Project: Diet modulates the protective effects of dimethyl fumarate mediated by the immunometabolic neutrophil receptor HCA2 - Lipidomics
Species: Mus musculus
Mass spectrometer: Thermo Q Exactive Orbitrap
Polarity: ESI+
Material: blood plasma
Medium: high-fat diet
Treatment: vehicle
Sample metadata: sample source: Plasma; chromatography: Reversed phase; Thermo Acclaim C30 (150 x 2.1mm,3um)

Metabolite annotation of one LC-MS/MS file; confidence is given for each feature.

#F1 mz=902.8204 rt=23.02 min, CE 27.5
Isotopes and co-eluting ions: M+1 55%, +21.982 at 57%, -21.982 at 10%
81.070; 148 C6H9+
83.086; 128 C6H11+
91.949; 363
91.955; 295
95.086; 214 C7H11+
97.102; 143 C7H13+
153.173; 140
246.757; 134
414.489; 161
523.043; 160
588.707; 136
603.535; 999 C39H71O4+
877.311; 170
Assignment: Lipid: TG 54:3 (C57H104O6, [M+NH4]+). Sum composition; the individual chains are not resolved.

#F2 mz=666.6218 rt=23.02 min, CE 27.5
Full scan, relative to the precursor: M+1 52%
65.080; 62
81.070; 91 C6H9+
91.953; 231
109.102; 87 C8H13+
129.942; 65
135.117; 100 C10H15+
147.117; 124 C11H15+
149.134; 90 C11H17+
161.133; 190 C12H17+
175.149; 154 C13H19+
189.164; 90 C14H21+
202.844; 78
274.918; 66
369.353; 999 C27H45+
Assignment: CE 18:2, C45H76O2, [M+NH4]+; cholesteryl ester by its class-specific fragments. Double-bond position and branching are not determined.

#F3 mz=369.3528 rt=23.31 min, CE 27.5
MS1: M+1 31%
81.070; 114 C6H9+
83.086; 77 C6H11+
95.086; 183 C7H11+
109.101; 133 C8H13+
121.102; 81 C9H13+
133.102; 80 C10H13+
135.117; 208 C10H15+
147.117; 343 C11H15+
149.133; 149 C11H17+
161.133; 233 C12H17+
175.148; 99 C13H19+
215.179; 104 C16H23+
243.212; 93 C18H27+
369.353; 999 C27H45+ (precursor)
Assignment: The ion is C27H45+. Likely class: Steroids and steroid derivatives. Confidence 1.00.

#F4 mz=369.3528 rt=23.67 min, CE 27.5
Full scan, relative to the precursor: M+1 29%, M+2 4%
81.070; 106 C6H9+
83.086; 86 C6H11+
95.086; 179 C7H11+
109.102; 134 C8H13+
123.117; 74 C9H15+
135.117; 156 C10H15+
147.117; 293 C11H15+
149.133; 104 C11H17+
161.133; 227 C12H17+
175.149; 120 C13H19+
189.165; 83 C14H21+
215.180; 100 C16H23+
243.212; 78 C18H27+
369.353; 999 C27H45+ (precursor)
Assignment: The ion is C27H45+. Likely class: Steroids and steroid derivatives. Confidence 1.00.

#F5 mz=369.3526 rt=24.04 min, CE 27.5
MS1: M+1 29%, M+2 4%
81.070; 165 C6H9+
83.086; 86 C6H11+
95.086; 154 C7H11+
109.102; 177 C8H13+
123.117; 99 C9H15+
133.102; 91 C10H13+
135.117; 173 C10H15+
147.117; 306 C11H15+
161.133; 230 C12H17+
175.149; 118 C13H19+
189.165; 91 C14H21+
215.180; 89 C16H23+
243.211; 108 C18H27+
369.353; 999 C27H45+ (precursor)
Assignment: The ion is C27H45+. Likely class: Steroids and steroid derivatives. Confidence 1.00.

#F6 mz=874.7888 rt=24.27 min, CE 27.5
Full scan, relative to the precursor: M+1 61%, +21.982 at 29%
81.070; 539 C6H9+
91.949; 518
91.954; 709
95.086; 370 C7H11+
173.043; 361
530.396; 360
575.502; 958 C37H67O4+
577.517; 931 C37H69O4+
601.517; 999 C39H69O4+
669.044; 361
728.508; 377
Assignment: Lipid: TG 52:3 (C55H100O6, [M+NH4]+). Sum composition; the individual chains are not resolved.

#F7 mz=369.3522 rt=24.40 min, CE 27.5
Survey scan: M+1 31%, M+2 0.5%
81.070; 118 C6H9+
83.086; 84 C6H11+
91.951; 85
95.086; 141 C7H11+
107.086; 89 C8H11+
109.102; 154 C8H13+
135.117; 201 C10H15+
147.117; 313 C11H15+
149.134; 131 C11H17+
161.133; 248 C12H17+
175.149; 163 C13H19+
189.165; 107 C14H21+
215.181; 103 C16H23+
369.352; 999 C27H45+ (precursor)
Assignment: The ion is C27H45+. Likely class: Steroids and steroid derivatives. Confidence 1.00.

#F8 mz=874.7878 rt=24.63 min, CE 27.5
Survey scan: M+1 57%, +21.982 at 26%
82.057; 353
91.949; 999
91.954; 612
138.847; 328
152.006; 364
380.002; 391
575.502; 818 C37H67O4+
577.522; 849 C37H69O4+
601.518; 551 C39H69O4+
656.072; 424
699.444; 427
769.923; 474
Assignment: triacylglycerol; TG 52:3; C55H100O6; [M+NH4]+.

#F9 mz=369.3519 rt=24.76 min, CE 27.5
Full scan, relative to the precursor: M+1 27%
81.070; 138 C6H9+
95.086; 174 C7H11+
97.101; 88 C7H13+
109.101; 202 C8H13+
133.102; 87 C10H13+
135.117; 182 C10H15+
147.117; 307 C11H15+
149.133; 110 C11H17+
161.133; 235 C12H17+
175.149; 106 C13H19+
189.165; 82 C14H21+
215.180; 81 C16H23+
243.211; 107 C18H27+
369.352; 999 C27H45+ (precursor)
Assignment: The ion is C27H45+. Likely class: Steroids and steroid derivatives. Confidence 1.00.

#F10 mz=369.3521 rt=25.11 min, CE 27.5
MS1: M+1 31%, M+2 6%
81.070; 90 C6H9+
95.086; 157 C7H11+
97.102; 67 C7H13+
107.086; 69 C8H11+
109.102; 115 C8H13+
133.102; 74 C10H13+
135.117; 200 C10H15+
147.117; 306 C11H15+
149.133; 114 C11H17+
161.133; 214 C12H17+
175.149; 92 C13H19+
189.165; 86 C14H21+
243.212; 112 C18H27+
369.353; 999 C27H45+ (precursor)
Assignment: The ion is C27H45+. Likely class: Steroids and steroid derivatives. Confidence 1.00.

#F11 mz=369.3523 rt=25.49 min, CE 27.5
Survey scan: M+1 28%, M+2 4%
69.070; 91 C5H9+
81.070; 88 C6H9+
91.950; 133
95.086; 143 C7H11+
109.102; 120 C8H13+
123.117; 121 C9H15+
135.117; 196 C10H15+
147.118; 244 C11H15+
149.133; 136 C11H17+
161.133; 271 C12H17+
201.165; 81 C15H21+
243.211; 86 C18H27+
247.242; 91 C18H31+
369.352; 999 C27H45+ (precursor)
Assignment: The ion is C27H45+. Likely class: Steroids and steroid derivatives. Confidence 1.00.

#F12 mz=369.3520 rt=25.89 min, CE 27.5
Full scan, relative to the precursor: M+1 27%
81.071; 96 C6H9+
91.949; 84
95.086; 152 C7H11+
109.102; 142 C8H13+
111.118; 86 C8H15+
121.102; 111 C9H13+
135.118; 202 C10H15+
147.118; 296 C11H15+
149.134; 97 C11H17+
161.134; 202 C12H17+
175.149; 114 C13H19+
215.179; 149 C16H23+
243.212; 113 C18H27+
369.351; 999 C27H45+ (precursor)
Assignment: The ion is C27H45+. Confidence 1.00.

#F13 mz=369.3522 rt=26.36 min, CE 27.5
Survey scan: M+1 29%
91.951; 169
95.086; 127 C7H11+
109.102; 175 C8H13+
135.118; 134 C10H15+
147.117; 319 C11H15+
149.132; 91 C11H17+
161.133; 230 C12H17+
175.148; 90 C13H19+
215.180; 100 C16H23+
259.244; 89 C19H31+
287.272; 88
292.030; 103
324.325; 85
369.352; 999 C27H45+ (precursor)
Assignment: The ion is C27H45+. Confidence 0.94.

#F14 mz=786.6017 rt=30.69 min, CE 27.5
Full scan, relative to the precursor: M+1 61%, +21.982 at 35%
70.006; 427
91.949; 999
91.955; 860
112.033; 377
184.074; 950 C5H15NO4P+
309.927; 409
416.413; 423 C25H54NO3+
428.059; 398
729.794; 547
Assignment: phosphatidylcholine; PC 36:2; C44H84NO8P; [M+H]+.
